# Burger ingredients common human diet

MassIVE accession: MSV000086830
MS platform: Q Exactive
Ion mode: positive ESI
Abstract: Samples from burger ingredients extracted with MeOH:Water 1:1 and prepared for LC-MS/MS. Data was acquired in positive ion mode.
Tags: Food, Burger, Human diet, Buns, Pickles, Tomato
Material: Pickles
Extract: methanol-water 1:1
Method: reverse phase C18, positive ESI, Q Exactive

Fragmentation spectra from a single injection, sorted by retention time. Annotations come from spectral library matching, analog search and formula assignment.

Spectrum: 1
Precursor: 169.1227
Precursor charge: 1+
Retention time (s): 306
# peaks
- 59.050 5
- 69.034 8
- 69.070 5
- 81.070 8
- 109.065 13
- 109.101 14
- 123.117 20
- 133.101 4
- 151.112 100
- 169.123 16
Ion C10H17O2+, likely [M+H]+ of C10H16O2; structure open. (p = 0.99).
Possible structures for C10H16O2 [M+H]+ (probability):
  CC1=CC(=O)C(O)C(C)CC1C 0.06
  5-(2-hydroxypropan-2-yl)-3-methylcyclohex-2-en-1-one, CC1=CC(=O)CC(C(C)(C)O)C1 0.05
  8-Hydroxycarvotanacetone, CC1=CCC(C(C)(C)O)CC1=O 0.04
  CC1=CC(O)C(C(C)C)CC1=O 0.04
  not listed 0.81
Peak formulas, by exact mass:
  59.050: C3H7O+
  69.034: C4H5O+
  69.070: C5H9+
  81.070: C6H9+
  109.065: C7H9O+
  109.101: C8H13+
  123.117: C9H15+
  151.112: C10H15O+
  169.123: precursor

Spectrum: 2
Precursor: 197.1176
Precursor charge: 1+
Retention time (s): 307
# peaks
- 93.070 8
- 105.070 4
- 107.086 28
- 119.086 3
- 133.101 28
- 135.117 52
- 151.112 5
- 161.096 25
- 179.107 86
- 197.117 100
[M+H]+ of Loliolide (C11H16O3); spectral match. CC1(C)CC(O)CC2(C)OC(=O)C=C12. Compound class: Organoheterocyclic compounds > Benzofurans.
Peak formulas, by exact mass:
  93.070: C7H9+
  105.070: C8H9+
  107.086: C8H11+
  119.086: C9H11+
  151.112: C10H15O+
  161.096: C11H13O+
  179.107: C11H15O2+
  197.117: precursor

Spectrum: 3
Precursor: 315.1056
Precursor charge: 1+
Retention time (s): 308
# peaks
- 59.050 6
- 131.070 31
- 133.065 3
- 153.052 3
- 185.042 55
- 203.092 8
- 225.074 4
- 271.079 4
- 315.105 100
Ion C12H20NaO8+, likely [M+Na]+ of C12H20O8; structure open. (p = 0.98).
Peak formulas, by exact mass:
  59.050: C3H7O+
  131.070: C6H11O3+
  133.065: C9H9O+
  153.052: C6H10NaO3+
  185.042: C6H10NaO5+
  203.092: C9H15O5+
  225.074: C9H14NaO5+
  271.079: C10H16NaO7+
  315.105: precursor

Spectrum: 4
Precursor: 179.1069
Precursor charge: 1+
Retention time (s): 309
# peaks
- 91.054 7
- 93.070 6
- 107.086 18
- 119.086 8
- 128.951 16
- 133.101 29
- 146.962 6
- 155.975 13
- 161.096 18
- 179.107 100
The ion is C11H15O2+. (p = 1.00).
Peak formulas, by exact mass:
  91.054: C7H7+
  93.070: C7H9+
  107.086: C8H11+
  119.086: C9H11+
  161.096: C11H13O+
  179.107: precursor

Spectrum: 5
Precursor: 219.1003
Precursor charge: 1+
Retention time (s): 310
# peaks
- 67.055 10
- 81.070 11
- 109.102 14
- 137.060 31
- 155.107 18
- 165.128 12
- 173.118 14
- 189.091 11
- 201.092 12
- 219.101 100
The ion is C13H15O3+. (p = 0.91).
Peak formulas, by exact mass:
  67.055: C5H7+
  81.070: C6H9+
  137.060: C8H9O2+
  189.091: C12H13O2+
  201.092: C13H13O2+
  219.101: precursor

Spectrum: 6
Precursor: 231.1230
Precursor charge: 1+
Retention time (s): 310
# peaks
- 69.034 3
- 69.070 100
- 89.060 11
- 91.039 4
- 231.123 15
The ion is C11H19O5+. (p = 0.99).
Peak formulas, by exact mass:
  69.070: C5H9+
  89.060: C4H9O2+
  231.123: precursor

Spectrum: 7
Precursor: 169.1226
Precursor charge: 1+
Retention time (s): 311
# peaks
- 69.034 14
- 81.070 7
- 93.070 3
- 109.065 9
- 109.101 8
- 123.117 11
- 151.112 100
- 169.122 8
Ion C10H17O2+, likely [M+H]+ of C10H16O2; structure open. (p = 0.99).
Possible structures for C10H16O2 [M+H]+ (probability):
  CC1=CC(=O)C(O)C(C)CC1C 0.06
  5-(2-hydroxypropan-2-yl)-3-methylcyclohex-2-en-1-one, CC1=CC(=O)CC(C(C)(C)O)C1 0.05
  8-Hydroxycarvotanacetone, CC1=CCC(C(C)(C)O)CC1=O 0.04
  CC1=CC(O)C(C(C)C)CC1=O 0.04
  not listed 0.81
Peak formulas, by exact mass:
  69.034: C4H5O+
  81.070: C6H9+
  109.065: C7H9O+
  109.101: C8H13+
  123.117: C9H15+
  151.112: C10H15O+
  169.122: precursor

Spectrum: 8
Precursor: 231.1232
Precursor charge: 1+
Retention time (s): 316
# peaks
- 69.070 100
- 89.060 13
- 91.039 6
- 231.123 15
The ion is C11H19O5+. (p = 0.99).
Peak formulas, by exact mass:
  69.070: C5H9+
  89.060: C4H9O2+
  91.039: C3H7O3+
  231.123: precursor

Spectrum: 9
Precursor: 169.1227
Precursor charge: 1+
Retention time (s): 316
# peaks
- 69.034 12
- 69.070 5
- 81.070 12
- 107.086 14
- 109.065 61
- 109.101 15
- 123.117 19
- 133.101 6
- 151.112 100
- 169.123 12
The ion is C10H17O2+. (p = 1.00).
Peak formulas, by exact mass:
  69.034: C4H5O+
  69.070: C5H9+
  81.070: C6H9+
  107.086: C8H11+
  109.065: C7H9O+
  109.101: C8H13+
  123.117: C9H15+
  151.112: C10H15O+
  169.123: precursor

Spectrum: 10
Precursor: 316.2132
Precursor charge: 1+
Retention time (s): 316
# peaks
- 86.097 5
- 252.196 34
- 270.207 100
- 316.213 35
Ion C16H30NO5+, likely [M+H]+ of C16H29NO5; structure open. Class: Carboxylic acids and derivatives. (p = 0.92).
Peak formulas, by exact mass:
  86.097: C5H12N+
  252.196: C15H26NO2+
  270.207: C15H28NO3+
  316.213: precursor

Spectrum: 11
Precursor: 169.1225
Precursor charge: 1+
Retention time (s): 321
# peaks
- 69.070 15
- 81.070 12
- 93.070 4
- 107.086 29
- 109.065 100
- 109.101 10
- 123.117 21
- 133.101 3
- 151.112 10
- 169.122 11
The ion is C10H17O2+. (p = 1.00).
Peak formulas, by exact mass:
  69.070: C5H9+
  81.070: C6H9+
  107.086: C8H11+
  109.065: C7H9O+
  109.101: C8H13+
  123.117: C9H15+
  151.112: C10H15O+
  169.122: precursor

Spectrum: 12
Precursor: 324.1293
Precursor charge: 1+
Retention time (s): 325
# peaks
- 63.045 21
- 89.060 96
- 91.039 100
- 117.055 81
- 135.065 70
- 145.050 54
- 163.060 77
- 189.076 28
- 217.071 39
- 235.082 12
The ion is C12H22NO9+. Class: Carboxylic acids and derivatives. (p = 0.99).
Peak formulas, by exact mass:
  63.045: C2H7O2+
  89.060: C4H9O2+
  91.039: C3H7O3+
  117.055: C5H9O3+
  135.065: C5H11O4+
  145.050: C6H9O4+
  163.060: C6H11O5+
  189.076: C8H13O5+
  217.071: C9H13O6+
  235.082: C9H15O7+

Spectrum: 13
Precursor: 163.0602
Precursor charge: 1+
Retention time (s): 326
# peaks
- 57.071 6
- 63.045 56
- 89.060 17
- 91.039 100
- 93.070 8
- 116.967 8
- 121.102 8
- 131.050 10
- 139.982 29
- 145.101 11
The ion is C6H11O5+. Another ion of the same compound would help confirm this. (p = 0.97).
Peak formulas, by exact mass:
  57.071: C4H9+
  63.045: C2H7O2+
  89.060: C4H9O2+
  91.039: C3H7O3+

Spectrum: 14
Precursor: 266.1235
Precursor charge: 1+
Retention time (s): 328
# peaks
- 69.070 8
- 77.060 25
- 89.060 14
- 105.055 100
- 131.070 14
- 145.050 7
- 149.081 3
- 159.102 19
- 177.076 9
The ion is C10H20NO7+. Class: Carboxylic acids and derivatives. (p = 0.97).
Peak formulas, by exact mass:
  69.070: C5H9+
  77.060: C3H9O2+
  89.060: C4H9O2+
  105.055: C4H9O3+
  131.070: C6H11O3+
  145.050: C6H9O4+
  159.102: C8H15O3+
  177.076: C7H13O5+

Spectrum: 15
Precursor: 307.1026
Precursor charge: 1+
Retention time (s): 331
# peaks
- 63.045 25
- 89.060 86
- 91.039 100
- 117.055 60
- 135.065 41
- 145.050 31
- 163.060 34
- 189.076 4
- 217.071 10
The ion is C12H19O9+. Class: Carboxylic acids and derivatives. (p = 0.95).
Peak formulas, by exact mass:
  63.045: C2H7O2+
  89.060: C4H9O2+
  91.039: C3H7O3+
  117.055: C5H9O3+
  135.065: C5H11O4+
  145.050: C6H9O4+
  163.060: C6H11O5+
  217.071: C9H13O6+

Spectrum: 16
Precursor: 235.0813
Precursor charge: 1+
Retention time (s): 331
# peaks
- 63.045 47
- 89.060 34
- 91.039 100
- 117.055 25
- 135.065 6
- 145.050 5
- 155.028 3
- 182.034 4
The ion is C9H15O7+. (p = 0.98).
Peak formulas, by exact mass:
  63.045: C2H7O2+
  89.060: C4H9O2+
  91.039: C3H7O3+
  117.055: C5H9O3+
  135.065: C5H11O4+
  145.050: C6H9O4+

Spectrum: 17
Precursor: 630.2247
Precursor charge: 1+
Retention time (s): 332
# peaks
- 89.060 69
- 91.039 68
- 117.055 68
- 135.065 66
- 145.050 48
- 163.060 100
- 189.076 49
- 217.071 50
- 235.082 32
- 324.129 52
The ion is C24H40NO18+. Class: Carboxylic acids and derivatives. (p = 0.91).
Peak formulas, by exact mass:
  89.060: C4H9O2+
  91.039: C3H7O3+
  117.055: C5H9O3+
  135.065: C5H11O4+
  145.050: C6H9O4+
  163.060: C6H11O5+
  189.076: C8H13O5+
  217.071: C9H13O6+
  235.082: C9H15O7+
  324.129: C12H22NO9+

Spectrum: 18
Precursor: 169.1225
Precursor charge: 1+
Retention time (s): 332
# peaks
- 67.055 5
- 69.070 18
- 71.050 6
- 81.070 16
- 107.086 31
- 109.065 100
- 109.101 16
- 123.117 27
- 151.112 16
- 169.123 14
The ion is C10H17O2+. (p = 1.00).
Peak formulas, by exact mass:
  67.055: C5H7+
  69.070: C5H9+
  71.050: C4H7O+
  81.070: C6H9+
  107.086: C8H11+
  109.065: C7H9O+
  109.101: C8H13+
  123.117: C9H15+
  151.112: C10H15O+
  169.123: precursor

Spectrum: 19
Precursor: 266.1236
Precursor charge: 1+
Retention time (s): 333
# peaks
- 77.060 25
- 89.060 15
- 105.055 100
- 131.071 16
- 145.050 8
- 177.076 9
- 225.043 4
The ion is C10H20NO7+. Class: Carboxylic acids and derivatives. (p = 0.97).
Peak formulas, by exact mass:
  77.060: C3H9O2+
  89.060: C4H9O2+
  105.055: C4H9O3+
  131.071: C6H11O3+
  145.050: C6H9O4+
  177.076: C7H13O5+

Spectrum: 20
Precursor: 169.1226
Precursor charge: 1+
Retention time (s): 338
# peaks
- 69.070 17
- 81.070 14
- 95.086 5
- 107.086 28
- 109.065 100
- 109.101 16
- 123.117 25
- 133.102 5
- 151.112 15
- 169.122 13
The ion is C10H17O2+. (p = 1.00).
Peak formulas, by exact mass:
  69.070: C5H9+
  81.070: C6H9+
  95.086: C7H11+
  107.086: C8H11+
  109.065: C7H9O+
  109.101: C8H13+
  123.117: C9H15+
  151.112: C10H15O+
  169.122: precursor

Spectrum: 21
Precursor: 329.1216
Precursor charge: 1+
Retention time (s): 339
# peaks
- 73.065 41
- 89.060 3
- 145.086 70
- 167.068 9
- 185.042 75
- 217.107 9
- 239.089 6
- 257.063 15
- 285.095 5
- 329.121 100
Ion C13H22NaO8+, likely [M+Na]+ of C13H22O8; structure open. (p = 0.93).
Peak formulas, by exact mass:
  73.065: C4H9O+
  89.060: C4H9O2+
  145.086: C7H13O3+
  167.068: C7H12NaO3+
  185.042: C6H10NaO5+
  217.107: C10H17O5+
  239.089: C10H16NaO5+
  257.063: C9H14NaO7+
  285.095: C11H18NaO7+
  329.121: precursor

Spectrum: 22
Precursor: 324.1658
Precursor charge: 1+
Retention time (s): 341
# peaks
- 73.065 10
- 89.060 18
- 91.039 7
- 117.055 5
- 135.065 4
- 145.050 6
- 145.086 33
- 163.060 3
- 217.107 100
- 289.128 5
Ion C13H26NO8+, likely [M+NH4]+ of C13H22O8; structure open. (p = 0.98).
Peak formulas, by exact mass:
  73.065: C4H9O+
  89.060: C4H9O2+
  91.039: C3H7O3+
  117.055: C5H9O3+
  145.050: C6H9O4+
  145.086: C7H13O3+
  217.107: C10H17O5+
  289.128: C13H21O7+

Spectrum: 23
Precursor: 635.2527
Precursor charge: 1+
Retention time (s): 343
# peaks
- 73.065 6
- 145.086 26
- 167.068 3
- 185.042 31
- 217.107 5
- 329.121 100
The ion is C26H44NaO16+. (p = 0.94).
Peak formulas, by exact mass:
  73.065: C4H9O+
  145.086: C7H13O3+
  185.042: C6H10NaO5+
  217.107: C10H17O5+
  329.121: C13H22NaO8+

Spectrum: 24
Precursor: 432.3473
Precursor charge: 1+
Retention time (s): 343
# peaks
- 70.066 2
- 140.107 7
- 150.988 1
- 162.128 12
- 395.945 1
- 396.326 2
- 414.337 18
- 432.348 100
Ion C27H46NO3+, likely [M+H]+ of C27H45NO3; structure open. Class: Steroids and steroid derivatives. (p = 0.93).
Possible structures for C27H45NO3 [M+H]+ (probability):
  Peimine, CC1CCC2N(C1)CC1C3CC4C(CC(O)C5CC(O)CCC54C)C3CCC1C2(C)O 0.39
  CC1CCC2C(C)C3CC(O)C4C(CC5C4CC(O)C4CC(O)CCC45C)C3CN2C1 0.04
  CC1CCC(C(C)(O)C2C(O)CC3C4CCC5CC(O)CCC5(C)C4CCC32C)=NC1 (in silico) 0.03
  not listed 0.54
Peak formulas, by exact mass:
  70.066: C4H8N+
  140.107: C8H14NO+
  162.128: C11H16N+
  396.326: C27H42NO+
  414.337: C27H44NO2+
  432.348: precursor

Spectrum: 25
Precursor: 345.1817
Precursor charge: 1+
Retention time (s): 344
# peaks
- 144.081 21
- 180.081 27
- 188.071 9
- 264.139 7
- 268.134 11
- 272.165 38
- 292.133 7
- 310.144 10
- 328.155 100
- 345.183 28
Ion C19H25N2O4+, likely [M+H]+ of C19H24N2O4; structure open. (p = 0.96).
Possible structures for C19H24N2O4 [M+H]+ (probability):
  O=C(O)CCCCCCC1NC(C(=O)O)Cc2c1[nH]c1ccccc21 (in silico) 0.14
  not listed 0.86
Peak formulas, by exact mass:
  144.081: C10H10N+
  180.081: C13H10N+
  188.071: C11H10NO2+
  264.139: C18H18NO+
  268.134: C17H18NO2+
  272.165: C17H22NO2+
  292.133: C19H18NO2+
  310.144: C19H20NO3+
  328.155: C19H22NO4+
  345.183: precursor

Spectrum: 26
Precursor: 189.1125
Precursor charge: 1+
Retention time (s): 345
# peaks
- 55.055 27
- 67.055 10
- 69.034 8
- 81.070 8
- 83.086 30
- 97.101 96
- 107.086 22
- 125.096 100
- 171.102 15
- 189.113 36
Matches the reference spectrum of Azelaic acid. Formula C9H16O4, ion [M+H]+, structure O=C(O)CCCCCCCC(=O)O. Compound class: Lipids and lipid-like molecules > Fatty Acyls.
Peak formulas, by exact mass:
  55.055: C4H7+
  67.055: C5H7+
  69.034: C4H5O+
  81.070: C6H9+
  83.086: C6H11+
  97.101: C7H13+
  107.086: C8H11+
  125.096: C8H13O+
  171.102: C9H15O3+
  189.113: precursor

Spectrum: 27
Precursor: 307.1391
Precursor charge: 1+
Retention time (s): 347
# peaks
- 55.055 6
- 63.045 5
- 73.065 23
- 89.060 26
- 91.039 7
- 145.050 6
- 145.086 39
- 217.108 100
The ion is C13H23O8+. (p = 0.95).
Peak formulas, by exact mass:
  55.055: C4H7+
  63.045: C2H7O2+
  73.065: C4H9O+
  89.060: C4H9O2+
  91.039: C3H7O3+
  145.050: C6H9O4+
  145.086: C7H13O3+
  217.108: C10H17O5+

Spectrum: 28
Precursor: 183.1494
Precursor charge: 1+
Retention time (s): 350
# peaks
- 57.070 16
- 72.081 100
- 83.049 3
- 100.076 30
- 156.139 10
The ion is C10H19N2O+. (p = 1.00).
Peak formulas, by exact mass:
  57.070: C4H9+
  72.081: C4H10N+
  100.076: C5H10NO+
  156.139: C9H18NO+

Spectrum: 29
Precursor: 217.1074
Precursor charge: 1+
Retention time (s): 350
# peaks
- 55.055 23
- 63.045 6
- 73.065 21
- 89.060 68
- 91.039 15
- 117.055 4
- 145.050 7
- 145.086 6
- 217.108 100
Precursor ion composition C10H17O5+; no structure assigned. May be an in-source fragment of 27.
Peak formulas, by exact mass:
  55.055: C4H7+
  63.045: C2H7O2+
  73.065: C4H9O+
  89.060: C4H9O2+
  91.039: C3H7O3+
  117.055: C5H9O3+
  145.050: C6H9O4+
  145.086: C7H13O3+
  217.108: precursor

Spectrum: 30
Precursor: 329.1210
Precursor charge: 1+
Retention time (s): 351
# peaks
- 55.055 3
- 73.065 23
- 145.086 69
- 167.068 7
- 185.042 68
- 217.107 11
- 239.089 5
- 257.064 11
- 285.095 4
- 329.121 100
Ion C13H22NaO8+, likely [M+Na]+ of C13H22O8; structure open. (p = 0.93).
Peak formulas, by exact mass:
  55.055: C4H7+
  73.065: C4H9O+
  145.086: C7H13O3+
  167.068: C7H12NaO3+
  185.042: C6H10NaO5+
  217.107: C10H17O5+
  239.089: C10H16NaO5+
  257.064: C9H14NaO7+
  285.095: C11H18NaO7+
  329.121: precursor
